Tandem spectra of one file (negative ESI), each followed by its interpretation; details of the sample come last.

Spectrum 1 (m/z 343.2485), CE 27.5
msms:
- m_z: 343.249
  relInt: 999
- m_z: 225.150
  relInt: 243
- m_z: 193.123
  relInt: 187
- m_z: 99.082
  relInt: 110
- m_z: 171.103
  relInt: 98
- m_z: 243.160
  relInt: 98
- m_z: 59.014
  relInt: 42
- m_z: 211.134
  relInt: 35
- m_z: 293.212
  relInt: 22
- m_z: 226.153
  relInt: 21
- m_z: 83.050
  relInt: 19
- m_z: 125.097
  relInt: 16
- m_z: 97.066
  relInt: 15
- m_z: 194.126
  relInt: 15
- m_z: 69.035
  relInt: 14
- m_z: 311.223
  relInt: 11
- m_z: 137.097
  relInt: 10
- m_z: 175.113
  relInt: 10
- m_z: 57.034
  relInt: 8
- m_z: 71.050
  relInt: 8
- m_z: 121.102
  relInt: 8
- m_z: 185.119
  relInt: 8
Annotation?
C19H35O5-; most likely C19H36O5 as [M-H]-. No structure assigned. Class: Fatty Acyls. Confidence 0.99.
Annotated peaks: m/z 343.249 precursor | m/z 293.212 C18H29O3- (loss of CH6O2) | m/z 243.160 C13H23O4- (loss of C6H12O) | m/z 225.150 C13H21O3- (loss of C6H14O2) | m/z 211.134 C12H19O3- (loss of C7H16O2) | m/z 175.113 C12H15O- (loss of C7H20O4) | m/z 171.103 C9H15O3- (loss of C10H20O2) | m/z 137.097 C9H13O- | m/z 125.097 C8H13O- | m/z 99.082 C6H11O- | m/z 97.066 C6H9O- | m/z 83.050 C5H7O- | m/z 69.035 C4H5O- | m/z 59.014 C2H3O2-
Structure candidates for C19H36O5 [M-H]-, most likely first: 9,13-dihydroxy-12-methoxyoctadec-10-enoic acid, CCCCCC(O)C(C=CC(O)CCCCCCCC(=O)O)OC (0.30) | 9,13-dihydroxy-10-methoxyoctadec-11-enoic acid, CCCCCC(O)C=CC(OC)C(O)CCCCCCCC(=O)O (0.05) | 12,13-dihydroxy-11-methoxy-9-octadecenoic acid, CCCCCC(O)C(O)C(C=CCCCCCCCC(=O)O)OC (0.04) | other (0.61)

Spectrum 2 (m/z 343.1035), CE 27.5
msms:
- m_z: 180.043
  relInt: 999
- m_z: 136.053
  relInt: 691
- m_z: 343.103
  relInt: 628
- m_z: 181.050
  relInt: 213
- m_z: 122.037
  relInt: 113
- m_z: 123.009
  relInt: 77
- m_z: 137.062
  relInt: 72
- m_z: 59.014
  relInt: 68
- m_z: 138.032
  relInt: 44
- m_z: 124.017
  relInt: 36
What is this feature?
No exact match. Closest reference: gentisic acid 5-O-beta-glucoside, O=C(O)c1cc(OC2OC(CO)C(O)C(O)C2O)ccc1O ([M-H]- 315.0722), shifted by +28.0313 (+C2H4). Formula C15H20O9, [M-H]-. The link is tentative. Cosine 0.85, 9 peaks.
Annotated peaks: m/z 343.103 precursor | m/z 181.050 C9H9O4- (loss of C6H10O5) | m/z 180.043 C9H8O4-• | m/z 137.062 C8H9O2- | m/z 136.053 C8H8O2-•

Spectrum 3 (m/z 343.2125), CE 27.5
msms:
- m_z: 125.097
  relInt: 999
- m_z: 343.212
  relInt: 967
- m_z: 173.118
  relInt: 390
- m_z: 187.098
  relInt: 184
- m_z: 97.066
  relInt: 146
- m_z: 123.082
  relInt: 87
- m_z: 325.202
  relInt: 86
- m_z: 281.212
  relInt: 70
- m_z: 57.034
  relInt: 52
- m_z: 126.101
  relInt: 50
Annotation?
C18H31O6-; most likely C18H32O6 as [M-H]-. No structure assigned. Confidence 1.00.
Annotated peaks: m/z 343.212 precursor | m/z 281.212 C17H29O3- (loss of CH2O3) | m/z 187.098 C9H15O4- (loss of C9H16O2) | m/z 173.118 C9H17O3- (loss of C9H14O3) | m/z 125.097 C8H13O- | m/z 123.082 C8H11O- | m/z 97.066 C6H9O- | m/z 57.034 C3H5O-
Structure candidates for C18H32O6 [M-H]-, most likely first: O=C(O)CCCCCCCCOC(=O)CCCCCCCC(=O)O (in silico) (0.19) | other (0.81)

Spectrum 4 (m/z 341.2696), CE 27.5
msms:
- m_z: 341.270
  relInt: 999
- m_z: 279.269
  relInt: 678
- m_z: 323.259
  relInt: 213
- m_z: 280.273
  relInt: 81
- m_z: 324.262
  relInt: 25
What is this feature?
C20H37O4-; most likely C20H38O4 as [M-H]-. No structure assigned. Class: Fatty Acyls. Confidence 0.99.
Annotated peaks: m/z 341.270 precursor | m/z 279.269 C19H35O- (loss of CH2O3)
Structure candidates for C20H38O4 [M-H]-, most likely first: Eicosanedioic acid, O=C(O)CCCCCCCCCCCCCCCCCCC(=O)O (0.29) | 2,6,10,14-tetramethylhexadecanedioic acid, CC(CCCC(C)CCCC(C)C(=O)O)CCCC(C)CC(=O)O (0.08) | other (0.63)

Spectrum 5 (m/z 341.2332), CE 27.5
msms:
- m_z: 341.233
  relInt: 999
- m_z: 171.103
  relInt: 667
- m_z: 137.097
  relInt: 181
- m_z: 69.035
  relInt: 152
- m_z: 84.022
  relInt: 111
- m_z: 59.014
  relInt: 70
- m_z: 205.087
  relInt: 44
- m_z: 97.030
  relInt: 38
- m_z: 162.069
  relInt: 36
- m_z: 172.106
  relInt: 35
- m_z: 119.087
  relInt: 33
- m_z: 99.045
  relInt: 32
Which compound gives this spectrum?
C19H33O5-; most likely C19H34O5 as [M-H]-. No structure assigned. Class: Fatty Acyls. Confidence 0.96.
Annotated peaks: m/z 341.233 precursor | m/z 171.103 C9H15O3- (loss of C10H18O2) | m/z 137.097 C9H13O- | m/z 119.087 C9H11- | m/z 99.045 C5H7O2- | m/z 97.030 C5H5O2- | m/z 69.035 C4H5O- | m/z 59.014 C2H3O2-

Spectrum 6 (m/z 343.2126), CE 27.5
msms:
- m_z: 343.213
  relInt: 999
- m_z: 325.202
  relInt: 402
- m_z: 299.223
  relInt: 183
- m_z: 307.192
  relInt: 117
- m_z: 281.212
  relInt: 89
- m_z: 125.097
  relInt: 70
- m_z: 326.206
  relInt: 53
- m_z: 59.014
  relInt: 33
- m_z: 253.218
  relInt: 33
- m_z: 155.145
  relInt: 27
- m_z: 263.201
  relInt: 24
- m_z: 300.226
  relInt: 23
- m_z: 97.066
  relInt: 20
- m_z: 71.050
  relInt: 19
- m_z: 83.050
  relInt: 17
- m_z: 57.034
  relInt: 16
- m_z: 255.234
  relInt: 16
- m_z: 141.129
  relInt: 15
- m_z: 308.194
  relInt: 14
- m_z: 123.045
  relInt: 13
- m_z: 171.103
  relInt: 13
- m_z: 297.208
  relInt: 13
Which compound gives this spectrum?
C18H31O6-; most likely C18H32O6 as [M-H]-. No structure assigned. Confidence 0.99.
Annotated peaks: m/z 343.213 precursor | m/z 325.202 C18H29O5- (loss of H2O) | m/z 307.192 C18H27O4- (loss of 2 H2O) | m/z 299.223 C17H31O4- (loss of CO2) | m/z 281.212 C17H29O3- (loss of CH2O3) | m/z 253.218 C16H29O2- (loss of C2H2O4) | m/z 155.145 C10H19O- (loss of C8H12O5) | m/z 125.097 C8H13O- | m/z 97.066 C6H9O- | m/z 83.050 C5H7O- | m/z 71.050 C4H7O- | m/z 59.014 C2H3O2-
Structure candidates for C18H32O6 [M-H]-, most likely first: 9-hydroxy-10-oxooctadecanedioic acid, O=C(O)CCCCCCCC(=O)C(O)CCCCCCCC(=O)O (0.39) | O=C(O)CCCCCCCC(O)C1CCC(CCCCC(=O)O)O1 (in silico) (0.03) | other (0.58)

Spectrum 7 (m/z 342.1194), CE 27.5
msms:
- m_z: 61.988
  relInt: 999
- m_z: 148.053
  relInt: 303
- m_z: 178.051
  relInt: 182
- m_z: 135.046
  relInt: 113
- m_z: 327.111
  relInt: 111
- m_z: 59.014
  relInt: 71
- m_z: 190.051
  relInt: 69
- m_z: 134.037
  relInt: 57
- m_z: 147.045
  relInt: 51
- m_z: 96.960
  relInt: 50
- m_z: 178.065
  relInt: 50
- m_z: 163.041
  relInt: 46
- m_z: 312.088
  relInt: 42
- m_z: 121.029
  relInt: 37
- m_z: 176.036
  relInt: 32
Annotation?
Precursor ion composition C15H20NO8-; no structure assigned.
Annotated peaks: m/z 190.051 C10H8NO3- (loss of C5H12O5) | m/z 178.051 C9H8NO3- (loss of C6H12O5) | m/z 163.041 C9H7O3- (loss of C6H13NO5) | m/z 148.053 C9H8O2-• | m/z 147.045 C9H7O2- (loss of C6H13NO6) | m/z 135.046 C8H7O2- | m/z 59.014 C2H3O2-

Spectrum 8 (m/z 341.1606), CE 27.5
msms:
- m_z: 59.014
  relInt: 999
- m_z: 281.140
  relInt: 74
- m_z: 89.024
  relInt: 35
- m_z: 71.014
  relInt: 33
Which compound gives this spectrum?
Composition C17H25O7-; not identified further. Confidence 1.00.
Annotated peaks: m/z 281.140 C15H21O5- (loss of C2H4O2) | m/z 59.014 C2H3O2-

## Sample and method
Source given for the study: Laurus nobilis
MS platform: Q Exactive
Study: Reference metabolome of Laurus nobilis, several tissues, redundant spectra removed
